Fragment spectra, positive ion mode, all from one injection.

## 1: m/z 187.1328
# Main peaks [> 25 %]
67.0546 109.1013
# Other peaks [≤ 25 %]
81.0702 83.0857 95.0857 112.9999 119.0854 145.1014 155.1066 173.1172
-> Likely formula C10H18O3 ([M+H]+, ion C10H19O3+). RT = 403 s.
Peak assignments: 67.0546: C5H7+; 81.0702: C6H9+; 83.0857: C6H11+; 95.0857: C7H11+ loss of C3H8O3; 109.1013: C8H13+ loss of C2H6O3; 119.0854: C9H11+ loss of CH8O3; 155.1066: C9H15O2+ loss of CH4O; 173.1172: C9H17O3+ loss of CH2
Structure candidates for C10H18O3 [M+H]+, most likely first: Methyl 9-oxononanoate, COC(=O)CCCCCCCC=O, p=0.22; other, p=0.78

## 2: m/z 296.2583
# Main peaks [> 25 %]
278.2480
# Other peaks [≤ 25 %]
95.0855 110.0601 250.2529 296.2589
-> Ion formula C18H34NO2+; adduct and structure open. RT = 404 s.
Peak assignments: 110.0601: C6H8NO+; 250.2529: C17H32N+ loss of CH2O2; 278.2480: C18H32NO+ loss of H2O; 296.2589: precursor

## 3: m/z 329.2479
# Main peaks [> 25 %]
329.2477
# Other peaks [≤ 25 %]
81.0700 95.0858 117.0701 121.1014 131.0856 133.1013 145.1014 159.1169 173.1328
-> Ion formula C22H33O2+; adduct and structure open. RT = 405 s.
Peak assignments: 81.0700: C6H9+; 95.0858: C7H11+; 117.0701: C9H9+; 121.1014: C9H13+; 131.0856: C10H11+; 133.1013: C10H13+; 145.1014: C11H13+; 159.1169: C12H15+; 173.1328: C13H17+; 329.2477: precursor

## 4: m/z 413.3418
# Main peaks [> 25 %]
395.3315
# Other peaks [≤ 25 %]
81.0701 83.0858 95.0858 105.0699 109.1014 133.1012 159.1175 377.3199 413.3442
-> Ion formula C28H45O2+; adduct and structure open. RT = 405 s.
Peak assignments: 81.0701: C6H9+; 83.0858: C6H11+; 95.0858: C7H11+; 105.0699: C8H9+; 109.1014: C8H13+; 133.1012: C10H13+; 159.1175: C12H15+; 377.3199: C28H41+ loss of 2 H2O; 395.3315: C28H43O+ loss of H2O; 413.3442: precursor
Structure candidates for C28H44O2 [M+H]+, most likely first: 1alpha-hydroxyvitamin D2, C=C1C(=CC=C2CCCC3(C)C2CCC3C(C)C=CC(C)C(C)C)CC(O)CC1O, p=0.06; 3beta-hydroxyergosta-8,24(28)-dien-7-one, C=C(CCC(C)C1CCC2C3=C(CCC21C)C1(C)CCC(O)CC1CC3=O)C(C)C, p=0.05; other, p=0.89

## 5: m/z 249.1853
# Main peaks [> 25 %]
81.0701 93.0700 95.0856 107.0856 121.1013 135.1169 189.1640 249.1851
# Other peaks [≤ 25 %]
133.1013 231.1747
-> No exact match. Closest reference: FA 18:3;O ([M+H-H2O]+ 277.2162), shifted by -28.0313 (-C2H4). That gives C16H25O2+. The scaffold is a hypothesis. RT = 406 s.
Peak assignments: 81.0701: C6H9+; 93.0700: C7H9+; 95.0856: C7H11+; 107.0856: C8H11+; 121.1013: C9H13+; 133.1013: C10H13+; 135.1169: C10H15+; 189.1640: C14H21+ loss of C2H4O2; 231.1747: C16H23O+ loss of H2O; 249.1851: precursor

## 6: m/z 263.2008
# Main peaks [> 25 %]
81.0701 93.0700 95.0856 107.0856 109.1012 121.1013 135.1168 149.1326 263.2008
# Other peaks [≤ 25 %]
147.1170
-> Ion formula C17H27O2+; adduct and structure open. RT = 407 s.
Peak assignments: 81.0701: C6H9+; 93.0700: C7H9+; 95.0856: C7H11+; 107.0856: C8H11+; 109.1012: C8H13+; 121.1013: C9H13+; 135.1168: C10H15+; 147.1170: C11H15+; 149.1326: C11H17+; 263.2008: precursor

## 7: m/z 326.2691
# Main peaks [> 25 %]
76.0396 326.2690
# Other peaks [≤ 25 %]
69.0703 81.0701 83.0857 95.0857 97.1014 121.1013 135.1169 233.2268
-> Ion formula C19H36NO3+; adduct and structure open. Class: Carboxylic acids and derivatives. RT = 409 s.
Peak assignments: 69.0703: C5H9+; 76.0396: C2H6NO2+; 81.0701: C6H9+; 83.0857: C6H11+; 95.0857: C7H11+; 97.1014: C7H13+; 121.1013: C9H13+; 135.1169: C10H15+; 233.2268: C17H29+ loss of C2H7NO3; 326.2690: precursor

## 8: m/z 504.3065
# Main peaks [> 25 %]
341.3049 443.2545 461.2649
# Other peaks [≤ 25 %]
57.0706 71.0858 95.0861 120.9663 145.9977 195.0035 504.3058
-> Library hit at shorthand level: LPE 18:0 | C23H48NO7P | [M+Na]+. Branching and the place of the chain on the backbone are not determined. Belongs to lysophosphatidylethanolamine. RT = 411 s.
Peak assignments: 145.9977: C2H6NNaO3P+; 195.0035: C3H9NaO6P+; 341.3049: C21H41O3+; 443.2545: C21H41NaO6P+ loss of C2H7NO; 461.2649: C21H43NaO7P+ loss of C2H5N; 504.3058: precursor

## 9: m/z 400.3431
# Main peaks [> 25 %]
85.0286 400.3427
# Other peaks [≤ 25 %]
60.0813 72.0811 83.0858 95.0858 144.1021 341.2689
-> Ion formula C23H46NO4+; adduct and structure open. Class: Fatty Acyls. RT = 412 s.
Peak assignments: 60.0813: C3H10N+; 85.0286: C4H5O2+; 341.2689: C20H37O4+ loss of C3H9N; 400.3427: precursor

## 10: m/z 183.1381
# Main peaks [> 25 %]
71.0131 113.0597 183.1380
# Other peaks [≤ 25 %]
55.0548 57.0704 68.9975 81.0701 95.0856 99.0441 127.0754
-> Ion formula C11H19O2+; adduct and structure open. RT = 414 s.
Peak assignments: 55.0548: C4H7+; 57.0704: C4H9+; 68.9975: C3HO2+; 71.0131: C3H3O2+; 81.0701: C6H9+; 95.0856: C7H11+ loss of C4H8O2; 99.0441: C5H7O2+ loss of C6H12; 113.0597: C6H9O2+ loss of C5H10; 127.0754: C7H11O2+ loss of C4H8; 183.1380: precursor

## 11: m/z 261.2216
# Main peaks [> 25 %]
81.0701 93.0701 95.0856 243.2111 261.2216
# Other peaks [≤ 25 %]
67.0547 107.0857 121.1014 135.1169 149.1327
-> Ion formula C18H29O+; adduct and structure open. Class: Fatty Acyls. RT = 414 s.
Peak assignments: 67.0547: C5H7+; 81.0701: C6H9+; 93.0701: C7H9+; 95.0856: C7H11+; 107.0857: C8H11+; 121.1014: C9H13+; 135.1169: C10H15+; 149.1327: C11H17+; 243.2111: C18H27+ loss of H2O; 261.2216: precursor

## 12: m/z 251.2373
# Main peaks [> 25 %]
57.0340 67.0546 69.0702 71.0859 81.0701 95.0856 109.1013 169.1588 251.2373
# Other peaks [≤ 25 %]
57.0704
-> Likely formula C17H30O ([M+H]+, ion C17H31O+). Class: Organooxygen compounds. RT = 414 s.
Peak assignments: 57.0340: C3H5O+; 57.0704: C4H9+; 67.0546: C5H7+; 69.0702: C5H9+; 71.0859: C5H11+; 81.0701: C6H9+; 95.0856: C7H11+; 109.1013: C8H13+; 169.1588: C11H21O+ loss of C6H10; 251.2373: precursor
Structure candidates for C17H30O [M+H]+, most likely first: CCCCCCCCC(=O)C=CC1CCCCC1 (in silico), p=0.11; other, p=0.89

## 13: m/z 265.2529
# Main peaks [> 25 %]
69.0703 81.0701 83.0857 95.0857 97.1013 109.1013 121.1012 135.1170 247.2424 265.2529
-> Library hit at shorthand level: FA 18:1 | C18H34O2 | [M+H-H2O]+. Double-bond position and branching are not determined. Compound class: fatty acid. RT = 415 s.
Peak assignments: 69.0703: C5H9+; 81.0701: C6H9+; 83.0857: C6H11+; 95.0857: C7H11+; 97.1013: C7H13+; 109.1013: C8H13+; 121.1012: C9H13+; 135.1170: C10H15+; 247.2424: C18H31+ loss of H2O; 265.2529: precursor

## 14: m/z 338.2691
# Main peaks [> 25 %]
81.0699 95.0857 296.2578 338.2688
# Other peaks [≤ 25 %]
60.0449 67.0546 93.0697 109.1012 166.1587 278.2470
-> Ion formula C20H36NO3+; adduct and structure open. RT = 415 s.
Peak assignments: 60.0449: C2H6NO+; 67.0546: C5H7+; 81.0699: C6H9+; 93.0697: C7H9+; 95.0857: C7H11+; 109.1012: C8H13+; 166.1587: C11H20N+; 296.2578: C18H34NO2+ loss of C2H2O; 338.2688: precursor

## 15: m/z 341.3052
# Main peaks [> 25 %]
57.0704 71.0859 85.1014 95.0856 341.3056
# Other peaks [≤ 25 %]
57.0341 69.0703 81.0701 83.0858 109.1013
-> Ion formula C21H41O3+; adduct and structure open. Class: Glycerolipids. RT = 417 s.
Peak assignments: 57.0341: C3H5O+; 57.0704: C4H9+; 69.0703: C5H9+; 71.0859: C5H11+; 81.0701: C6H9+; 83.0858: C6H11+; 85.1014: C6H13+; 95.0856: C7H11+; 109.1013: C8H13+; 341.3056: precursor

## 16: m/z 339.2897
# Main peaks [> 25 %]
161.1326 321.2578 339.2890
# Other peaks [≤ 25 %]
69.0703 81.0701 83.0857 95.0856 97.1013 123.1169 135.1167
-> Ion formula C21H39O3+; adduct and structure open. RT = 417 s.
Peak assignments: 69.0703: C5H9+; 81.0701: C6H9+; 83.0857: C6H11+; 95.0856: C7H11+; 97.1013: C7H13+; 123.1169: C9H15+; 135.1167: C10H15+; 161.1326: C12H17+; 339.2890: precursor

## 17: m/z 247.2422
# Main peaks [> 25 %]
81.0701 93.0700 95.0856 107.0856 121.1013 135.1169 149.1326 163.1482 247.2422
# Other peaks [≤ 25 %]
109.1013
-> Ion formula C18H31+; adduct and structure open. RT = 418 s.
Peak assignments: 81.0701: C6H9+; 93.0700: C7H9+; 95.0856: C7H11+; 107.0856: C8H11+; 109.1013: C8H13+; 121.1013: C9H13+; 135.1169: C10H15+; 149.1326: C11H17+ loss of C7H14; 163.1482: C12H19+ loss of C6H12; 247.2422: precursor

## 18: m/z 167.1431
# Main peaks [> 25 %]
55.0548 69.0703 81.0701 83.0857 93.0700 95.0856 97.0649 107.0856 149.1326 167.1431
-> Ion formula C11H19O+; adduct and structure open. RT = 418 s.
Peak assignments: 55.0548: C4H7+; 69.0703: C5H9+ loss of C6H10O; 81.0701: C6H9+ loss of C5H10O; 83.0857: C6H11+ loss of C5H8O; 93.0700: C7H9+ loss of C4H10O; 95.0856: C7H11+ loss of C4H8O; 97.0649: C6H9O+ loss of C5H10; 107.0856: C8H11+ loss of C3H8O; 149.1326: C11H17+ loss of H2O; 167.1431: precursor

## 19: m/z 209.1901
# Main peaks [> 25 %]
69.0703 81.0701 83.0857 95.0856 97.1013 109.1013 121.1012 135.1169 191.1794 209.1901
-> Ion formula C14H25O+; adduct and structure open. Class: Fatty Acyls. RT = 419 s.
Peak assignments: 69.0703: C5H9+; 81.0701: C6H9+; 83.0857: C6H11+; 95.0856: C7H11+; 97.1013: C7H13+; 109.1013: C8H13+; 121.1012: C9H13+ loss of C5H12O; 135.1169: C10H15+ loss of C4H10O; 191.1794: C14H23+ loss of H2O; 209.1901: precursor

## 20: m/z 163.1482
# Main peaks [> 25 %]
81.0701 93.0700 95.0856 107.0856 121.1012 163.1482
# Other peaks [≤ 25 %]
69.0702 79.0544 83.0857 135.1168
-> Ion formula C12H19+; adduct and structure open. May be an in-source fragment. RT = 419 s.
Peak assignments: 69.0702: C5H9+ loss of C7H10; 79.0544: C6H7+ loss of C6H12; 81.0701: C6H9+ loss of C6H10; 83.0857: C6H11+ loss of C6H8; 93.0700: C7H9+ loss of C5H10; 95.0856: C7H11+ loss of C5H8; 107.0856: C8H11+ loss of C4H8; 121.1012: C9H13+ loss of C3H6; 135.1168: C10H15+ loss of C2H4; 163.1482: precursor

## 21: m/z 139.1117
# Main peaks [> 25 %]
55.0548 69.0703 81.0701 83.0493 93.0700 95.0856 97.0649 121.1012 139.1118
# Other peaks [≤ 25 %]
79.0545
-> Ion formula C9H15O+; adduct and structure open. RT = 420 s.
Peak assignments: 55.0548: C4H7+ loss of C5H8O; 69.0703: C5H9+ loss of C4H6O; 79.0545: C6H7+ loss of C3H8O; 81.0701: C6H9+ loss of C3H6O; 83.0493: C5H7O+ loss of C4H8; 93.0700: C7H9+ loss of C2H6O; 95.0856: C7H11+ loss of C2H4O; 97.0649: C6H9O+ loss of C3H6; 121.1012: C9H13+ loss of H2O; 139.1118: precursor

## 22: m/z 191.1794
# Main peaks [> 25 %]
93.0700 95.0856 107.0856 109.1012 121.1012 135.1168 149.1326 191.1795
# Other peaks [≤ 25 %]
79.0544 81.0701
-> Ion formula C14H23+; adduct and structure open. RT = 420 s.
Peak assignments: 79.0544: C6H7+; 81.0701: C6H9+; 93.0700: C7H9+ loss of C7H14; 95.0856: C7H11+ loss of C7H12; 107.0856: C8H11+ loss of C6H12; 109.1012: C8H13+ loss of C6H10; 121.1012: C9H13+ loss of C5H10; 135.1168: C10H15+ loss of C4H8; 149.1326: C11H17+ loss of C3H6; 191.1795: precursor

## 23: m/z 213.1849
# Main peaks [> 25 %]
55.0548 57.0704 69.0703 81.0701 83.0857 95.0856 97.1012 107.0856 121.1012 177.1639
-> Ion formula C13H25O2+; adduct and structure open. RT = 420 s.
Peak assignments: 55.0548: C4H7+; 57.0704: C4H9+; 69.0703: C5H9+; 81.0701: C6H9+; 83.0857: C6H11+; 95.0856: C7H11+; 97.1012: C7H13+; 107.0856: C8H11+; 177.1639: C13H21+ loss of 2 H2O
Structure candidates, most likely first: 13-Hydroxytridecanoic acid, O=C(O)CCCCCCCCCCCCO as [M+H-H2O]+, p=0.04; delta-Tridecalactone, CCCCCCCCC1CCCC(=O)O1 as [M+H]+, p=0.04; 8-hydroxytridecanoic acid, CCCCCC(O)CCCCCCC(=O)O as [M+H-H2O]+, p=0.03; other, p=0.89

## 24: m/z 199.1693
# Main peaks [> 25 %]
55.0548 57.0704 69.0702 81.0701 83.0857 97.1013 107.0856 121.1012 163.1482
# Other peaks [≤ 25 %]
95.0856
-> Ion formula C12H23O2+; adduct and structure open. RT = 421 s.
Peak assignments: 55.0548: C4H7+; 57.0704: C4H9+; 69.0702: C5H9+; 81.0701: C6H9+; 83.0857: C6H11+; 95.0856: C7H11+; 97.1013: C7H13+; 107.0856: C8H11+ loss of C4H12O2; 121.1012: C9H13+ loss of C3H10O2; 163.1482: C12H19+ loss of 2 H2O
Structure candidates, most likely first: 5-Dodecanolide, CCCCCCCC1CCCC(=O)O1 as [M+H]+, p=0.30; 3-hydroxylauric acid, CCCCCCCCCC(O)CC(=O)O as [M+H-H2O]+, p=0.03; other, p=0.67

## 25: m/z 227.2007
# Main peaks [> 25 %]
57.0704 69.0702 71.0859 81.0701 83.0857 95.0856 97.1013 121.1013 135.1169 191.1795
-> Ion formula C14H27O2+; adduct and structure open. RT = 421 s.
Peak assignments: 57.0704: C4H9+; 69.0702: C5H9+; 71.0859: C5H11+; 81.0701: C6H9+; 83.0857: C6H11+; 95.0856: C7H11+; 97.1013: C7H13+; 121.1013: C9H13+; 191.1795: C14H23+ loss of 2 H2O

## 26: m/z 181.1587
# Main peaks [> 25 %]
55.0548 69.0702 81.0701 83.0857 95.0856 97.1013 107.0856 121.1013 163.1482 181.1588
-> Ion formula C12H21O+; adduct and structure open. RT = 421 s.
Peak assignments: 55.0548: C4H7+; 69.0702: C5H9+; 81.0701: C6H9+; 83.0857: C6H11+ loss of C6H10O; 95.0856: C7H11+ loss of C5H10O; 97.1013: C7H13+ loss of C5H8O; 107.0856: C8H11+ loss of C4H10O; 121.1013: C9H13+ loss of C3H8O; 163.1482: C12H19+ loss of H2O; 181.1588: precursor

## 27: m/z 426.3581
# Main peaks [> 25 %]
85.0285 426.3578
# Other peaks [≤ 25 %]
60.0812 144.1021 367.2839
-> Ion formula C25H48NO4+; adduct and structure open. Class: Fatty Acyls. RT = 422 s.
Peak assignments: 60.0812: C3H10N+; 85.0285: C4H5O2+; 426.3578: precursor

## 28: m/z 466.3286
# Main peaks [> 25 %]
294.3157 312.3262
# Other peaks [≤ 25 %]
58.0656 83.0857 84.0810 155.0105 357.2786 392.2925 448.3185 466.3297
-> Likely formula C23H48NO6P ([M+H]+, ion C23H49NO6P+). Class: Glycerophospholipids. RT = 422 s.
Peak assignments: 84.0810: C5H10N+; 155.0105: C3H8O5P+; 294.3157: C20H40N+; 312.3262: C20H42NO+; 392.2925: C20H43NO4P+ loss of C3H6O2; 448.3185: C23H47NO5P+ loss of H2O; 466.3297: precursor

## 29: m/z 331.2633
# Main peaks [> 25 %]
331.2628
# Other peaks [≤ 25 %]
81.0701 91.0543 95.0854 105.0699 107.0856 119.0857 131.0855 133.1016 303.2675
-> Ion formula C22H35O2+; adduct and structure open. RT = 424 s.
Peak assignments: 81.0701: C6H9+; 91.0543: C7H7+; 95.0854: C7H11+; 105.0699: C8H9+; 107.0856: C8H11+; 119.0857: C9H11+; 131.0855: C10H11+; 133.1016: C10H13+; 303.2675: C21H35O+ loss of CO; 331.2628: precursor

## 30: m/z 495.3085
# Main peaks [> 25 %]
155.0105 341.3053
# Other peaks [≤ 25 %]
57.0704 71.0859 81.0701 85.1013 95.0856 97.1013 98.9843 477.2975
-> Ion formula C24H48O8P+; adduct and structure open. Class: Glycerophospholipids. RT = 426 s.
Peak assignments: 57.0704: C4H9+; 71.0859: C5H11+; 81.0701: C6H9+; 85.1013: C6H13+; 95.0856: C7H11+; 97.1013: C7H13+; 98.9843: H4O4P+; 155.0105: C3H8O5P+; 341.3053: C21H41O3+; 477.2975: C24H46O7P+ loss of H2O

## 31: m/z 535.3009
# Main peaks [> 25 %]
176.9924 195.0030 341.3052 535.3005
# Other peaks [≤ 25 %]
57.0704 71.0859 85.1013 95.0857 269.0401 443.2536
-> [M+Na]+ of LPG 18:0, C24H49O9P. RT = 427 s.
Peak assignments: 57.0704: C4H9+; 71.0859: C5H11+; 85.1013: C6H13+; 95.0857: C7H11+; 176.9924: C3H7NaO5P+; 195.0030: C3H9NaO6P+; 269.0401: C6H15NaO8P+; 341.3052: C21H41O3+; 443.2536: C21H41NaO6P+ loss of C3H8O3; 535.3005: precursor

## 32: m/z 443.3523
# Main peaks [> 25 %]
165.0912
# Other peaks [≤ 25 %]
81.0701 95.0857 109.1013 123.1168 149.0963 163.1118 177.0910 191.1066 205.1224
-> Ion formula C29H47O3+; adduct and structure open. Class: Prenol lipids. RT = 427 s.
Peak assignments: 81.0701: C6H9+; 95.0857: C7H11+; 109.1013: C8H13+; 123.1168: C9H15+; 149.0963: C10H13O+; 163.1118: C11H15O+; 165.0912: C10H13O2+; 177.0910: C11H13O2+; 191.1066: C12H15O2+; 205.1224: C13H17O2+
Structure candidates, most likely first: 13'-carboxy-alpha-tocopherol, Cc1c(C)c2c(c(C)c1O)CCC(C)(CCCC(C)CCCC(C)CCCC(C)C(=O)O)O2 as [M+H-H2O]+, p=0.08; CC(C=O)=CCCC(C)CCCC(C)CCCC1(C)CCc2c(C)c(O)c(C)c(C)c2O1 as [M+H]+ (in silico), p=0.03; other, p=0.89

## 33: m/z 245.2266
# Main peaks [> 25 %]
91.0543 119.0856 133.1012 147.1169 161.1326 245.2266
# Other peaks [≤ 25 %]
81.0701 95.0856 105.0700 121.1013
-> Ion formula C18H29+; adduct and structure open. RT = 430 s.
Peak assignments: 81.0701: C6H9+; 91.0543: C7H7+; 95.0856: C7H11+; 105.0700: C8H9+; 119.0856: C9H11+; 121.1013: C9H13+; 133.1012: C10H13+; 147.1169: C11H15+ loss of C7H14; 161.1326: C12H17+ loss of C6H12; 245.2266: precursor

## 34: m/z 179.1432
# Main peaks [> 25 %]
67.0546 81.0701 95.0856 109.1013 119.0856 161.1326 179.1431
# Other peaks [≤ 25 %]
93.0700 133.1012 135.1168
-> Ion formula C12H19O+; adduct and structure open. RT = 433 s.
Peak assignments: 67.0546: C5H7+; 81.0701: C6H9+ loss of C6H10O; 93.0700: C7H9+ loss of C5H10O; 95.0856: C7H11+ loss of C5H8O; 109.1013: C8H13+ loss of C4H6O; 119.0856: C9H11+ loss of C3H8O; 133.1012: C10H13+ loss of C2H6O; 135.1168: C10H15+ loss of C2H4O; 161.1326: C12H17+ loss of H2O; 179.1431: precursor

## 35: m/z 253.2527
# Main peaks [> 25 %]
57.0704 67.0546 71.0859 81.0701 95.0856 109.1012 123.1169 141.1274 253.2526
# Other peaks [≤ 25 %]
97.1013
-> Ion formula C17H33O+; adduct and structure open. Class: Fatty Acyls. RT = 433 s.
Peak assignments: 57.0704: C4H9+; 67.0546: C5H7+; 71.0859: C5H11+; 81.0701: C6H9+; 95.0856: C7H11+; 97.1013: C7H13+; 109.1012: C8H13+; 123.1169: C9H15+; 141.1274: C9H17O+; 253.2526: precursor

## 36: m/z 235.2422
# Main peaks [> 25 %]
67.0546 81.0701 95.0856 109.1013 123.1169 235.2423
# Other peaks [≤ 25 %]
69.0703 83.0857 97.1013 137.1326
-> Ion formula C17H31+; adduct and structure open. RT = 434 s.
Peak assignments: 67.0546: C5H7+; 69.0703: C5H9+; 81.0701: C6H9+; 83.0857: C6H11+; 95.0856: C7H11+; 97.1013: C7H13+; 109.1013: C8H13+; 123.1169: C9H15+; 137.1326: C10H17+ loss of C7H14; 235.2423: precursor
Structure candidates, most likely first: heptadeca-8,10-dien-7-ol, CCCCCCC=CC=CC(O)CCCCCC as [M+H-H2O]+, p=0.10; heptadeca-9,11-dien-8-ol, CCCCCC=CC=CC(O)CCCCCCC as [M+H-H2O]+, p=0.10; heptadeca-7,9-dien-6-ol, CCCCCCCC=CC=CC(O)CCCCC as [M+H-H2O]+, p=0.10; 3Z,6Z,9Z-Heptadecatriene, CCC=CCC=CCC=CCCCCCCC as [M+H]+, p=0.08; other, p=0.62

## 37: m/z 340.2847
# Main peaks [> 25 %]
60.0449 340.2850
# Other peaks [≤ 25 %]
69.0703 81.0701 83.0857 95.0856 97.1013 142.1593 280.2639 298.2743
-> Ion formula C20H38NO3+; adduct and structure open. RT = 435 s.
Peak assignments: 60.0449: C2H6NO+; 69.0703: C5H9+; 81.0701: C6H9+; 83.0857: C6H11+; 95.0856: C7H11+; 97.1013: C7H13+; 142.1593: C9H20N+; 280.2639: C18H34NO+ loss of C2H4O2; 298.2743: C18H36NO2+ loss of C2H2O; 340.2850: precursor

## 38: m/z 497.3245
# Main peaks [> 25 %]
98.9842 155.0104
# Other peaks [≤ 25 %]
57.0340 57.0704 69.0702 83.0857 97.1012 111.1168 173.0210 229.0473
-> [M+H]+ of LPG O-18:1, C24H49O8P. RT = 437 s.
Peak assignments: 57.0340: C3H5O+; 57.0704: C4H9+; 69.0702: C5H9+; 83.0857: C6H11+; 97.1012: C7H13+; 98.9842: H4O4P+; 111.1168: C8H15+; 155.0104: C3H8O5P+; 173.0210: C3H10O6P+; 229.0473: C6H14O7P+

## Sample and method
Source given for the study: environmental samples
MS platform: Q Exactive
Sample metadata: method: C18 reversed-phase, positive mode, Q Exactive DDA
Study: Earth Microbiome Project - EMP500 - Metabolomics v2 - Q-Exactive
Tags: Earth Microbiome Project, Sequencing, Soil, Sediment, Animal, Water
